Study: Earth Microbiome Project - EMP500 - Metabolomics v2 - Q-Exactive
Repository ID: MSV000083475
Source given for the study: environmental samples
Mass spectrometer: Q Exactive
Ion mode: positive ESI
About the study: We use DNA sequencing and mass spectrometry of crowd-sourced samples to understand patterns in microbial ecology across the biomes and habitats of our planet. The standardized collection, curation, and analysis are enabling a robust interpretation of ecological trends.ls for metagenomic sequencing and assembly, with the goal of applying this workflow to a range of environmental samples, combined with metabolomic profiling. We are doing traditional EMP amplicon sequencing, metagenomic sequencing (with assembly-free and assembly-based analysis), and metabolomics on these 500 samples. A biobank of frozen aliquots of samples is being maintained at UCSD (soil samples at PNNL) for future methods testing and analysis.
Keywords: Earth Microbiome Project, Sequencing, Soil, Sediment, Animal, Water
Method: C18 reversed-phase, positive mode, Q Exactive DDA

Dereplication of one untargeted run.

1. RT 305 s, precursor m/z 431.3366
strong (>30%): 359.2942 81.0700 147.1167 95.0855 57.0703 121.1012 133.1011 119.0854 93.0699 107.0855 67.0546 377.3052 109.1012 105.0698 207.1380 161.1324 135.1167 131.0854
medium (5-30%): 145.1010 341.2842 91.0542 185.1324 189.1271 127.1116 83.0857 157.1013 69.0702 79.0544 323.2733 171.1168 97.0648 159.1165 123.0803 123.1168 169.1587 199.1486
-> Likely formula C24H46O6 ([M+H]+, ion C24H47O6+).
Peaks: 57.0703 = C4H9+; 67.0546 = C5H7+; 69.0702 = C5H9+; 79.0544 = C6H7+; 81.0700 = C6H9+; 83.0857 = C6H11+; 91.0542 = C7H7+; 93.0699 = C7H9+; 95.0855 = C7H11+; 97.0648 = C6H9O+; 105.0698 = C8H9+; 107.0855 = C8H11+; 109.1012 = C8H13+; 119.0854 = C9H11+; 123.0803 = C8H11O+; 127.1116 = C8H15O+; 157.1013 = C12H13+; 159.1165 = C12H15+; 161.1324 = C12H17+; 169.1587 = C11H21O+; 171.1168 = C13H15+; 185.1324 = C14H17+; 189.1271 = C13H17O+; 199.1486 = C15H19+; 207.1380 = C13H19O2+; 341.2842 = C24H37O+ (loss of H10O5); 359.2942 = C24H39O2+ (loss of H8O4); 377.3052 = C24H41O3+ (loss of 3 H2O)

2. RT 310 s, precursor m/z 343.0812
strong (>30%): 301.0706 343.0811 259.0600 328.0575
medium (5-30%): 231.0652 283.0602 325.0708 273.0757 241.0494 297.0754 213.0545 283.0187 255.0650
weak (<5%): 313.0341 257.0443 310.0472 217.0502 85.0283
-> Likely formula C18H14O7 ([M+H]+, ion C18H15O7+).
Peaks: 213.0545 = C13H9O3+ (loss of C5H6O4); 231.0652 = C13H11O4+ (loss of C5H4O3); 241.0494 = C14H9O4+ (loss of C4H6O3); 255.0650 = C15H11O4+ (loss of C3H4O3); 259.0600 = C14H11O5+ (loss of C4H4O2); 273.0757 = C15H13O5+ (loss of C3H2O2); 283.0602 = C16H11O5+ (loss of C2H4O2); 297.0754 = C17H13O5+ (loss of CH2O2); 301.0706 = C16H13O6+ (loss of C2H2O); 313.0341 = C16H9O7+ (loss of C2H6); 325.0708 = C18H13O6+ (loss of H2O); 328.0575 = C17H12O7+•; 343.0811 = precursor
Ranked candidates for C18H14O7 [M+H]+: CC(=O)C1=C(O)C=C2Oc3c4c(c(C)c(O)c3C2(C)C1=O)OCC4=O: 8%; CC(=O)c1c(Cc2cc(O)cc(=O)o2)cc2cc(O)cc(O)c2c1O: 6%; O=C1CC(O)Cc2c1c(O)c1c(O)c3c(cc1c2O)OC1OC=CC31: 3%; none of these: 83%

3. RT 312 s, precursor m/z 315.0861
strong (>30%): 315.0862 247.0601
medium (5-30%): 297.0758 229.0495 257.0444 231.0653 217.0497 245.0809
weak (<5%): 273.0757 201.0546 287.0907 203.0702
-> Composition C17H15O6+; not identified further.
Peaks: 201.0546 = C12H9O3+ (loss of C5H6O3); 217.0497 = C12H9O4+ (loss of C5H6O2); 229.0495 = C13H9O4+ (loss of C4H6O2); 231.0653 = C13H11O4+ (loss of C4H4O2); 245.0809 = C14H13O4+ (loss of C3H2O2); 247.0601 = C13H11O5+ (loss of C4H4O); 257.0444 = C14H9O5+ (loss of C3H6O); 273.0757 = C15H13O5+ (loss of C2H2O); 297.0758 = C17H13O5+ (loss of H2O); 315.0862 = precursor

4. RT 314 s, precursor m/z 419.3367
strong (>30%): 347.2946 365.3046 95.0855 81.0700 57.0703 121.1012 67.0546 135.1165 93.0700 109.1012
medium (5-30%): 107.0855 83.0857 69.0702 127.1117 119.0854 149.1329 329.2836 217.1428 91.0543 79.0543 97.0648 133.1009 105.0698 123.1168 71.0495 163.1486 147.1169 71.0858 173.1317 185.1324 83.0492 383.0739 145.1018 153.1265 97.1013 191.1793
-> Likely formula C23H46O6 ([M+H]+, ion C23H47O6+).
Peaks: 57.0703 = C4H9+; 67.0546 = C5H7+; 69.0702 = C5H9+; 71.0495 = C4H7O+; 71.0858 = C5H11+; 79.0543 = C6H7+; 81.0700 = C6H9+; 83.0492 = C5H7O+; 83.0857 = C6H11+; 91.0543 = C7H7+; 93.0700 = C7H9+; 95.0855 = C7H11+; 97.0648 = C6H9O+; 97.1013 = C7H13+; 105.0698 = C8H9+; 107.0855 = C8H11+; 109.1012 = C8H13+; 119.0854 = C9H11+; 127.1117 = C8H15O+; 149.1329 = C11H17+; 153.1265 = C10H17O+; 163.1486 = C12H19+; 173.1317 = C13H17+; 185.1324 = C14H17+; 191.1793 = C14H23+; 217.1428 = C11H21O4+; 329.2836 = C23H37O+ (loss of H10O5); 347.2946 = C23H39O2+ (loss of H8O4); 365.3046 = C23H41O3+ (loss of 3 H2O)
Ranked candidates for C23H46O6 [M+H]+: 9,10,12,13-tetrahydroxytricosanoic acid, CCCCCCCCCCC(O)C(O)CC(O)C(O)CCCCCCCC(=O)O: 11%; CCCCCCCC(O)C(O)CCC(O)C(O)CCCCCCCCCC(=O)O (in silico): 7%; none of these: 82%

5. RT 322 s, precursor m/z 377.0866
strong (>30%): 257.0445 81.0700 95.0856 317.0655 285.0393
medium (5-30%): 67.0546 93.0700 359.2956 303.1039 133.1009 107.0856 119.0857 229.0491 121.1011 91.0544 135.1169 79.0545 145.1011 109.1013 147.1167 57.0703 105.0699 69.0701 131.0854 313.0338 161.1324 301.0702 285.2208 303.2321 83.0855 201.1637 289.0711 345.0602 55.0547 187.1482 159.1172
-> Composition C18H17O9+; not identified further.
Peaks: 55.0547 = C4H7+; 57.0703 = C4H9+; 67.0546 = C5H7+; 69.0701 = C5H9+; 79.0545 = C6H7+; 81.0700 = C6H9+; 83.0855 = C6H11+; 91.0544 = C7H7+; 93.0700 = C7H9+; 95.0856 = C7H11+; 105.0699 = C8H9+; 107.0856 = C8H11+; 119.0857 = C9H11+; 229.0491 = C13H9O4+ (loss of C5H8O5); 257.0445 = C14H9O5+ (loss of C4H8O4); 285.0393 = C15H9O6+ (loss of C3H8O3); 289.0711 = C15H13O6+ (loss of C3H4O3); 301.0702 = C16H13O6+ (loss of C2H4O3); 313.0338 = C16H9O7+ (loss of C2H8O2); 317.0655 = C16H13O7+ (loss of C2H4O2); 345.0602 = C17H13O8+ (loss of CH4O)

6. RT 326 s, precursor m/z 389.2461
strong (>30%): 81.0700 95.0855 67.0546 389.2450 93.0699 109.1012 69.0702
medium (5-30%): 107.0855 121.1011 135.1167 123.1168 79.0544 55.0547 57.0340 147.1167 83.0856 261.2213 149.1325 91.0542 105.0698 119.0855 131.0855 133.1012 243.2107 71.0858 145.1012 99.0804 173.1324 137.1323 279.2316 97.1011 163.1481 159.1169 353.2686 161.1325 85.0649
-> Formula only (level 4): C22H38O3, [M+K]+.
Peaks: 55.0547 = C4H7+; 57.0340 = C3H5O+; 67.0546 = C5H7+; 69.0702 = C5H9+; 71.0858 = C5H11+; 79.0544 = C6H7+; 81.0700 = C6H9+; 83.0856 = C6H11+; 85.0649 = C5H9O+; 91.0542 = C7H7+; 93.0699 = C7H9+; 95.0855 = C7H11+; 97.1011 = C7H13+; 99.0804 = C6H11O+; 105.0698 = C8H9+; 107.0855 = C8H11+; 109.1012 = C8H13+; 119.0855 = C9H11+; 137.1323 = C10H17+; 149.1325 = C11H17+; 159.1169 = C12H15+; 161.1325 = C12H17+; 163.1481 = C12H19+; 173.1324 = C13H17+; 243.2107 = C18H27+ (loss of C4H11KO3); 261.2213 = C18H29O+ (loss of C4H9KO2); 279.2316 = C18H31O2+ (loss of C4H7KO); 389.2450 = precursor

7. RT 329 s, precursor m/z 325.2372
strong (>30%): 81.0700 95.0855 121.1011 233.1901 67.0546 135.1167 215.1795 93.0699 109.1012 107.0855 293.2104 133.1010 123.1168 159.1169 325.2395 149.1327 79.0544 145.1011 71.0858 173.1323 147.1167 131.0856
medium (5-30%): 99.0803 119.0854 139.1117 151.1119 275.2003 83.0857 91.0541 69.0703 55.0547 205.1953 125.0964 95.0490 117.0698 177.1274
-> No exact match. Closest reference: MG 18:3 ([M+H]+ 353.2686), shifted by -28.0313 (-C2H4). That gives C19H32O4 ([M+H]+). Likely change: C2H4 fewer (chain two carbons shorter). The link is tentative.
Peaks: 55.0547 = C4H7+; 67.0546 = C5H7+; 69.0703 = C5H9+; 79.0544 = C6H7+; 81.0700 = C6H9+; 83.0857 = C6H11+; 91.0541 = C7H7+; 93.0699 = C7H9+; 95.0855 = C7H11+; 99.0803 = C6H11O+; 107.0855 = C8H11+; 109.1012 = C8H13+; 117.0698 = C9H9+; 119.0854 = C9H11+; 149.1327 = C11H17+ (loss of C8H16O4); 159.1169 = C12H15+ (loss of C7H18O4); 173.1323 = C13H17+ (loss of C6H16O4); 205.1953 = C15H25+ (loss of C4H8O4); 215.1795 = C16H23+ (loss of C3H10O4); 233.1901 = C16H25O+ (loss of C3H8O3); 325.2395 = precursor

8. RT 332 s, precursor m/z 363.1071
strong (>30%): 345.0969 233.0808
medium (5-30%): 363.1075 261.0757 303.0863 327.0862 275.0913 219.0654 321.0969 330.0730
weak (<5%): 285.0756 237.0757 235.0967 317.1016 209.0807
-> Likely formula C18H18O8 ([M+H]+, ion C18H19O8+).
Peaks: 219.0654 = C12H11O4+ (loss of C6H8O4); 233.0808 = C13H13O4+ (loss of C5H6O4); 235.0967 = C13H15O4+ (loss of C5H4O4); 237.0757 = C12H13O5+ (loss of C6H6O3); 261.0757 = C14H13O5+ (loss of C4H6O3); 275.0913 = C15H15O5+ (loss of C3H4O3); 285.0756 = C16H13O5+ (loss of C2H6O3); 303.0863 = C16H15O6+ (loss of C2H4O2); 321.0969 = C16H17O7+ (loss of C2H2O); 327.0862 = C18H15O6+ (loss of 2 H2O); 345.0969 = C18H17O7+ (loss of H2O); 363.1075 = precursor
Ranked candidates for C18H18O8 [M+H]+: CC(=O)C1=C(O)C(C)(c2c(O)c(C)c(O)c(C(C)=O)c2O)C(=O)C=C1O: 13%; CC(=O)c1c(O)c(C)c(O)c2c1OC1(O)CC(=O)C(C(C)=O)C(=O)C21C (in silico): 12%; none of these: 75%

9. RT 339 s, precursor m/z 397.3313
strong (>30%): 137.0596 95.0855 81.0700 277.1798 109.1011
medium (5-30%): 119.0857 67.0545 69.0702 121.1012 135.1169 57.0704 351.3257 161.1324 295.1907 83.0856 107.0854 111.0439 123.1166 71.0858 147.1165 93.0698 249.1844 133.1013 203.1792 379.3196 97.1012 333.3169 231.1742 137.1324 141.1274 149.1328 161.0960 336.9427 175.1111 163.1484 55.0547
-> Composition C24H45O4+; not identified further.
Peaks: 55.0547 = C4H7+; 57.0704 = C4H9+; 67.0545 = C5H7+; 69.0702 = C5H9+; 71.0858 = C5H11+; 81.0700 = C6H9+; 83.0856 = C6H11+; 93.0698 = C7H9+; 95.0855 = C7H11+; 97.1012 = C7H13+; 107.0854 = C8H11+; 109.1011 = C8H13+; 111.0439 = C6H7O2+; 119.0857 = C9H11+; 137.0596 = C8H9O2+; 137.1324 = C10H17+; 141.1274 = C9H17O+; 149.1328 = C11H17+; 161.0960 = C11H13O+; 161.1324 = C12H17+; 163.1484 = C12H19+; 175.1111 = C12H15O+; 203.1792 = C15H23+ (loss of C9H22O4); 351.3257 = C23H43O2+ (loss of CH2O2); 379.3196 = C24H43O3+ (loss of H2O)

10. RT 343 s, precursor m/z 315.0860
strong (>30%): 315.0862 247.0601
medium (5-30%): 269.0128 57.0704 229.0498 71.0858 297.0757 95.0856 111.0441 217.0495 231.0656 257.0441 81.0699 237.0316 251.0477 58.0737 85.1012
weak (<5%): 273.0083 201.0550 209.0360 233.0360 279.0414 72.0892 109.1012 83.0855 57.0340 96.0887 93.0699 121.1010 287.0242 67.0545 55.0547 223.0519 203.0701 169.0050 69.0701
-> Tentative composition C17H15O6+.
Peaks: 55.0547 = C4H7+; 57.0340 = C3H5O+; 67.0545 = C5H7+; 69.0701 = C5H9+; 81.0699 = C6H9+; 93.0699 = C7H9+; 111.0441 = C6H7O2+; 201.0550 = C12H9O3+ (loss of C5H6O3); 203.0701 = C12H11O3+ (loss of C5H4O3); 217.0495 = C12H9O4+ (loss of C5H6O2); 229.0498 = C13H9O4+ (loss of C4H6O2); 231.0656 = C13H11O4+ (loss of C4H4O2); 247.0601 = C13H11O5+ (loss of C4H4O); 257.0441 = C14H9O5+ (loss of C3H6O); 297.0757 = C17H13O5+ (loss of H2O); 315.0862 = precursor

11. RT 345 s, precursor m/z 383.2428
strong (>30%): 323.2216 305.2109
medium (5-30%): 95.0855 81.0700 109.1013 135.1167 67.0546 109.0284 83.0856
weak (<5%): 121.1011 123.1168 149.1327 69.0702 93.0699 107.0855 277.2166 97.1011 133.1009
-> Composition C21H35O6+; not identified further.
Peaks: 67.0546 = C5H7+; 81.0700 = C6H9+; 83.0856 = C6H11+; 95.0855 = C7H11+; 109.0284 = C6H5O2+; 109.1013 = C8H13+; 149.1327 = C11H17+; 305.2109 = C19H29O3+ (loss of C2H6O3); 323.2216 = C19H31O4+ (loss of C2H4O2)

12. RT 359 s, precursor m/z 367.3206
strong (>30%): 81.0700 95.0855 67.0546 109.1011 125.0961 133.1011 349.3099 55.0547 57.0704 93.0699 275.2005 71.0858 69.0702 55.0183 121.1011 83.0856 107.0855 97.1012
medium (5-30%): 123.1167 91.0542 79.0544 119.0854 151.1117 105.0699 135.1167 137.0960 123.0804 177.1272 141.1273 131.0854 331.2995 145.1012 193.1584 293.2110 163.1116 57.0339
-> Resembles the [M+H]+ spectrum of 11-Keto-beta-boswellic acid (CC1CCC2(C)CCC3(C)C(=CC(=O)C4C5(C)CCC(O)C(C)(C(=O)O)C5CCC43C)C2C1C, m/z 471.3469); the precursor differs by -C7H4O. Likely C23H42O3, observed as [M+H]+. Treat the relationship as a lead only.
Peaks: 57.0704 = C4H9+; 67.0546 = C5H7+; 69.0702 = C5H9+; 79.0544 = C6H7+; 81.0700 = C6H9+; 83.0856 = C6H11+; 91.0542 = C7H7+; 93.0699 = C7H9+; 95.0855 = C7H11+; 97.1012 = C7H13+; 105.0699 = C8H9+; 107.0855 = C8H11+; 109.1011 = C8H13+; 119.0854 = C9H11+; 123.0804 = C8H11O+; 125.0961 = C8H13O+; 137.0960 = C9H13O+; 151.1117 = C10H15O+; 163.1116 = C11H15O+; 331.2995 = C23H39O+ (loss of 2 H2O); 349.3099 = C23H41O2+ (loss of H2O)
